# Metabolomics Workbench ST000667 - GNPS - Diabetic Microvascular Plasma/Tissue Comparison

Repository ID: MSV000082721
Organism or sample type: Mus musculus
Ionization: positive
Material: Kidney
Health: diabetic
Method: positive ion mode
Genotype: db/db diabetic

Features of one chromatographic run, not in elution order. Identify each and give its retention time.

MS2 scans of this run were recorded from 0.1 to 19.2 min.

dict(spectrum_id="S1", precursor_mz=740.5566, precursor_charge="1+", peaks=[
    (184.0742,34,"C5H15NO4P+"),
    (313.2725,3,"C19H37O3+"),
    (314.2775,3),
    (315.2803,2),
    (551.4988,1),
    (597.4872,6),
    (598.4896,11),
    (599.4930,60),
    (740.5500,100)
])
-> Lipid: PC O-34:4 (C42H78NO7P, [M+H]+). Sum composition; the individual chains are not resolved. Retention 6.0 min.

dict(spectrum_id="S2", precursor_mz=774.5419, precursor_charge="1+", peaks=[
    (292.2996,3),
    (305.2840,2),
    (385.2734,100),
    (390.2766,55,"C20H41NO4P+"),
    (464.3122,2),
    (508.2802,9,"C27H43NO6P+"),
    (633.5219,37),
    (756.5282,5,"C45H75NO6P+"),
    (774.5384,92,"precursor")
])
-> Ion C45H77NO7P+, likely [M+H]+ of C45H76NO7P; structure open. Likely class: Glycerophospholipids. Estimated probability 1.00. Retention 6.7 min.

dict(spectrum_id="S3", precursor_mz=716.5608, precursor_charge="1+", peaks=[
    (184.0738,31,"C5H15NO4P+"),
    (252.2668,1),
    (264.2679,5,"C18H34N+"),
    (506.4908,1),
    (518.4944,6,"C34H64NO2+"),
    (536.5026,6,"C34H66NO3+"),
    (574.4996,1),
    (575.4910,5),
    (698.5550,13),
    (716.5559,100,"precursor")
])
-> [M+H]+ of PC O-32:2, C40H78NO7P (rule-based lipid annotation). Retention 6.0 min.

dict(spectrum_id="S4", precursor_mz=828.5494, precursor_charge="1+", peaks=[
    (146.9816,1),
    (623.5032,2),
    (645.4826,19),
    (769.4760,20,"C43H71NaO8P+"),
    (825.9003,1),
    (828.5498,100,"precursor")
])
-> Ion C46H80NNaO8P+, likely [M+Na]+ of C46H80NO8P; structure open. Likely class: Glycerophospholipids. Estimated probability 0.92. Retention 6.1 min.

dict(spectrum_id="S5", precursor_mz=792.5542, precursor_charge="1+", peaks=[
    (170.0585,5,"C4H13NO4P+"),
    (184.0735,87,"C5H15NO4P+"),
    (603.5323,32,"C39H71O4+"),
    (623.5022,90),
    (651.5250,22),
    (758.5656,100),
    (759.5708,38),
    (782.5641,27),
    (783.5690,51),
    (784.5737,39)
])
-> Precursor ion composition C45H79NO8P+; no structure assigned. Retention 6.2 min.

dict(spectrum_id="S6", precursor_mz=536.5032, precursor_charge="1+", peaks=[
    (250.2533,9,"C17H32N+"),
    (262.2525,100,"C18H32N+"),
    (280.2630,14,"C18H34NO+"),
    (488.4790,3),
    (500.4804,11,"C34H62NO+"),
    (518.4923,93,"C34H64NO2+"),
    (536.5034,13,"precursor")
])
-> Ion C34H66NO3+, likely [M+H]+ of C34H65NO3; structure open. Likely class: Sphingolipids. Estimated probability 1.00. Retention 6.4 min.

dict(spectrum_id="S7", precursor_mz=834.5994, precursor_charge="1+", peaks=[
    (125.0007,2,"C2H6O4P+"),
    (184.0738,23,"C5H15NO4P+"),
    (184.8508,1),
    (184.9630,2),
    (185.0694,1),
    (185.1695,1),
    (524.3711,2),
    (550.3286,1,"C30H49NO6P+"),
    (831.9213,6),
    (834.5967,100,"precursor")
])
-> phosphatidylcholine; PC 40:6; C48H84NO8P; [M+H]+. Only the total of carbons and double bonds is known. Retention 6.8 min.

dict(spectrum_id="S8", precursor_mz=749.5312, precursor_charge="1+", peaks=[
    (184.0734,15,"C9H12O4+•"),
    (185.0782,2),
    (362.2730,3),
    (577.5189,100,"C37H69O4+"),
    (608.5101,8),
    (691.5642,5),
    (749.5256,22,"precursor")
])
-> Ion formula C40H78O10P+; adduct and structure open. Likely class: Glycerophospholipids. Estimated probability 0.96. Retention 6.0 min.

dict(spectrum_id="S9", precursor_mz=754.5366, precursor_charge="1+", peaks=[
    (327.2898,12,"C20H39O3+"),
    (613.5169,100,"C40H69O4+"),
    (754.5358,47,"precursor")
])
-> Ion formula C42H77NO8P+; adduct and structure open. Likely class: Glycerophospholipids. Estimated probability 1.00. Retention 6.7 min.

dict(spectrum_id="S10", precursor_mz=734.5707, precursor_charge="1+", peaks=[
    (184.0735,12,"C9H12O4+•"),
    (264.2669,4),
    (282.2776,9,"C18H36NO+"),
    (300.2882,5,"C18H38NO2+"),
    (536.5068,10,"C34H66NO3+"),
    (554.5104,57,"C38H66O2+•"),
    (572.5201,100,"C38H68O3+•"),
    (716.5613,2),
    (734.5663,74)
])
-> Level 4: C40H79NO10 | [M+H]+. Retention 5.8 min.

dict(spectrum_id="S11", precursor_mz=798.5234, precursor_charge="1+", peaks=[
    (184.0730,3),
    (327.2890,10,"C20H39O3+"),
    (599.5024,8,"C39H67O4+"),
    (613.5187,100,"C40H69O4+"),
    (625.5157,13),
    (780.5534,2),
    (781.5511,3),
    (798.5281,71,"precursor")
])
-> Level 3: PS 37:4 | C43H76NO10P | [M+H]+. Retention 5.8 min.

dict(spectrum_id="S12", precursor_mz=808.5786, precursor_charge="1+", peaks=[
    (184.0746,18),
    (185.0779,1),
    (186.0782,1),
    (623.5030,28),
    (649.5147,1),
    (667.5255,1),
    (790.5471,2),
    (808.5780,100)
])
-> Lipid: PC 38:5 (C46H82NO8P, [M+H]+). Retention 5.7 min.

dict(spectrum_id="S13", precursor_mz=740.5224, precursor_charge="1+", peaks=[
    (203.1792,4,"C15H23+"),
    (313.2726,21,"C19H37O3+"),
    (330.2785,5,"C22H36NO+"),
    (597.5819,4),
    (599.4987,100),
    (600.5295,4),
    (600.8940,4),
    (601.1031,7),
    (601.2933,5),
    (740.5168,25,"precursor")
])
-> [M+H]+ of PE 36:4, C41H74NO8P (rule-based lipid annotation). Retention 6.4 min.

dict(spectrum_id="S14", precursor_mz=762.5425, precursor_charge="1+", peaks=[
    (184.0731,3,"C5H15NO4P+"),
    (280.2979,2),
    (293.2843,2),
    (378.2765,23,"C19H41NO4P+"),
    (385.2733,53),
    (508.2814,3,"C27H43NO6P+"),
    (621.5222,13),
    (744.5283,2,"C44H75NO6P+"),
    (762.5429,100,"precursor")
])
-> Ion formula C44H77NO7P+; adduct and structure open. Likely class: Glycerophospholipids. Estimated probability 1.00. Retention 6.9 min.

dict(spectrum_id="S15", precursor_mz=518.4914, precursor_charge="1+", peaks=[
    (250.2532,10,"C17H32N+"),
    (262.2528,97,"C18H32N+"),
    (280.2632,15,"C18H34NO+"),
    (488.4827,3),
    (500.4751,9),
    (500.5029,2),
    (518.4945,100,"precursor")
])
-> Ion C34H64NO2+, likely [M+H-H2O]+ of C34H65NO3; structure open. Estimated probability 0.97. Retention 6.4 min.

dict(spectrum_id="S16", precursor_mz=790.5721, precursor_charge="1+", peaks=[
    (184.0735,32,"C5H15NO4P+"),
    (647.5012,6),
    (648.5045,11),
    (649.5078,57),
    (788.0249,3),
    (790.5647,100)
])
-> Level 3: PC O-38:7 | C46H80NO7P | [M+H]+. Retention 5.9 min.

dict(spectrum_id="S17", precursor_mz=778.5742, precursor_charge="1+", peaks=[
    (184.0735,26,"C5H15NO4P+"),
    (605.5458,1),
    (623.5042,1),
    (636.5000,1),
    (637.5067,5),
    (732.5510,10,"C44H77O6P+•"),
    (733.5511,5,"C44H78O6P+"),
    (776.0495,1),
    (778.5718,100,"precursor")
])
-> The ion is best explained as C45H81NO7P+. Retention 6.1 min.

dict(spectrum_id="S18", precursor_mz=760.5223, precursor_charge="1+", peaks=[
    (184.0732,79,"C5H15NO4P+"),
    (185.0761,15),
    (186.0737,8),
    (376.2655,19,"C26H34NO+"),
    (383.2587,8),
    (385.2742,31),
    (575.4990,6),
    (619.4789,6),
    (619.5110,11,"C42H67O3+"),
    (760.5286,100,"precursor")
])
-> Ion formula C44H75NO7P+; adduct and structure open. Likely class: Glycerophospholipids. Estimated probability 0.91. Retention 6.5 min.

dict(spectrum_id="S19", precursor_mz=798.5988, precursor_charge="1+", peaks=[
    (184.0727,24,"C5H15NO4P+"),
    (361.2664,2),
    (390.2691,1),
    (625.5158,2,"C34H74O7P+"),
    (657.5559,2,"C39H78O5P+"),
    (786.5630,2),
    (786.6027,14),
    (787.6028,7),
    (788.6110,2),
    (798.6003,100,"precursor")
])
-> Ion formula C45H85NO8P+; adduct and structure open. Likely class: Glycerophospholipids. Estimated probability 0.97. Retention 6.8 min.

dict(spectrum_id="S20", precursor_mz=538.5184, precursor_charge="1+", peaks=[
    (252.2686,12,"C17H34N+"),
    (256.2628,2),
    (264.2687,100,"C18H34N+"),
    (282.2794,17,"C18H36NO+"),
    (490.4973,4,"C33H64NO+"),
    (502.4970,14,"C34H64NO+"),
    (520.5073,81,"C34H66NO2+"),
    (538.5175,14,"precursor")
])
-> Cer 18:1;O2/16:0, C34H67NO3, [M+H]+; ceramide by its class-specific fragments. Retention 6.9 min.

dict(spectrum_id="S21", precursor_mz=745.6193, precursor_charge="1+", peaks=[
    (125.0005,1),
    (184.0732,44,"C5H15NO4P+"),
    (577.5203,4),
    (604.5341,12),
    (727.6008,1),
    (743.1962,1),
    (745.6188,100,"precursor")
])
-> [M+H]+ of SM 37:1;O2, C42H85N2O6P (rule-based lipid annotation). Retention 6.9 min.

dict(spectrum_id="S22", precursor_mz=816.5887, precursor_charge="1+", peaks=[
    (184.0731,18,"C5H15NO4P+"),
    (550.3280,1,"C30H49NO6P+"),
    (631.5638,1),
    (675.5306,24),
    (756.5482,2),
    (816.5838,100,"precursor")
])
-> Level 3: PC O-40:8 | C48H82NO7P | [M+H]+. Retention 6.5 min.

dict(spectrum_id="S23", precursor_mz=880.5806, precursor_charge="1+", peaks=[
    (184.0742,13,"C5H15NO4P+"),
    (264.2696,2,"C18H34N+"),
    (265.2680,1),
    (520.5053,3),
    (521.5100,7,"C38H65+"),
    (539.5253,1),
    (683.5650,3),
    (845.6181,12),
    (863.6215,12),
    (880.5817,100,"precursor")
])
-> phosphatidylcholine; PC 44:11; C52H82NO8P; [M+H]+. Retention 5.8 min.

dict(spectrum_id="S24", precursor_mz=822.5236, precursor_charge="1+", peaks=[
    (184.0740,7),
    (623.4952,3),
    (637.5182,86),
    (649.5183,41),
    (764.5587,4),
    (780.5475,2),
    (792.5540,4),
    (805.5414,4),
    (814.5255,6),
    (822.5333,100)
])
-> Lipid: PS 39:6 (C45H76NO10P, [M+H]+). Retention 5.7 min.

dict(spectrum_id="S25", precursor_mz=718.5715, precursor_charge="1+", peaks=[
    (184.0734,30,"C5H15NO4P+"),
    (575.5041,5,"C37H67O4+"),
    (576.5042,10),
    (577.5091,59),
    (718.5698,100,"precursor")
])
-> Level 3: PC O-32:1 | C40H80NO7P | [M+H]+. Only the total of carbons and double bonds is known. Retention 6.5 min.

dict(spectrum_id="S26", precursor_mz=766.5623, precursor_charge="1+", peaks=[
    (184.0735,20,"C5H15NO4P+"),
    (337.2724,1),
    (338.2750,1),
    (339.2817,1),
    (577.5167,35,"C37H69O4+"),
    (623.5023,2,"C34H72O7P+"),
    (624.5035,4),
    (625.5071,27,"C37H69O7+"),
    (749.5286,3,"C40H78O10P+"),
    (766.5656,100,"precursor")
])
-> Ion formula C40H81NO10P+; adduct and structure open. Likely class: Glycerophospholipids. Estimated probability 0.90. Retention 6.0 min.

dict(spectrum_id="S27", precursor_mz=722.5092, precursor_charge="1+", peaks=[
    (201.1647,2),
    (266.2849,4,"C18H36N+"),
    (279.2686,4,"C19H35O+"),
    (359.2591,84,"C23H35O3+"),
    (364.2621,48),
    (438.2978,2),
    (482.2668,8,"C25H41NO6P+"),
    (581.4929,31,"C39H65O3+"),
    (704.5003,4,"C41H71NO6P+"),
    (722.5115,100,"precursor")
])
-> Ion C41H73NO7P+, likely [M+H]+ of C41H72NO7P; structure open. Likely class: Glycerophospholipids. Estimated probability 0.98. Retention 6.3 min.

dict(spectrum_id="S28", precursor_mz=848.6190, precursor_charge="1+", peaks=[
    (184.0742,18,"C5H15NO4P+"),
    (201.1631,1,"C15H21+"),
    (649.4959,5,"C39H70O5P+"),
    (649.5270,9),
    (651.5308,4),
    (790.5391,10,"C45H77NO8P+"),
    (790.5732,18,"C46H81NO7P+"),
    (834.5926,2),
    (845.9431,2),
    (848.6147,100,"precursor")
])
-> Precursor ion composition C49H87NO8P+; no structure assigned. Retention 6.5 min.

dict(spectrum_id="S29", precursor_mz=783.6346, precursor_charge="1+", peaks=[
    (125.0017,1),
    (184.0733,33,"C5H15NO4P+"),
    (185.0744,2),
    (594.5342,1),
    (600.5015,1),
    (642.5424,2),
    (724.4904,2),
    (765.6198,1),
    (781.0601,1),
    (783.6257,100)
])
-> SM 40:3;O2, C45H87N2O6P, [M+H]+; sphingomyelin by its class-specific fragments. Sum composition; the individual chains are not resolved. Retention 6.8 min.

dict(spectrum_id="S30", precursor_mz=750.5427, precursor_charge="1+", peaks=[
    (184.0733,4,"C5H15NO4P+"),
    (292.2999,3,"C20H38N+"),
    (361.2741,69,"C23H37O3+"),
    (364.2622,14),
    (387.2898,39,"C25H39O3+"),
    (390.2771,48),
    (484.2826,8,"C25H43NO6P+"),
    (609.5226,41),
    (732.5309,5,"C43H75NO6P+"),
    (750.5408,100,"precursor")
])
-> Ion formula C43H77NO7P+; adduct and structure open. Likely class: Glycerophospholipids. Estimated probability 0.99. Retention 6.8 min.

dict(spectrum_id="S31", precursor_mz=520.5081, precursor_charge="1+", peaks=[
    (252.2690,8,"C17H34N+"),
    (264.2687,100,"C18H34N+"),
    (282.2788,13,"C18H36NO+"),
    (490.4955,4),
    (502.4985,9,"C34H64NO+"),
    (520.5079,93,"precursor")
])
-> Ion formula C34H66NO2+; adduct and structure open. Likely class: Sphingolipids. Estimated probability 1.00. Retention 6.9 min.

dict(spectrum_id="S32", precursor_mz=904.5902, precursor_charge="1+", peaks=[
    (341.3050,6,"C21H41O3+"),
    (627.5320,100),
    (887.5605,13,"C47H84O13P+"),
    (904.5858,12,"precursor")
])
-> Ion C47H87NO13P+, likely [M+NH4]+ of C47H83O13P; structure open. Likely class: Glycerophospholipids. Estimated probability 0.99. Retention 6.0 min.

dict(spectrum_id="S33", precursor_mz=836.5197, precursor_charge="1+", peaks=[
    (184.0739,3),
    (526.2946,2),
    (651.5336,16,"C43H71O4+"),
    (695.5029,77),
    (836.5240,100,"precursor")
])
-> Level 3: PE 44:12 | C49H74NO8P | [M+H]+. Retention 5.8 min.
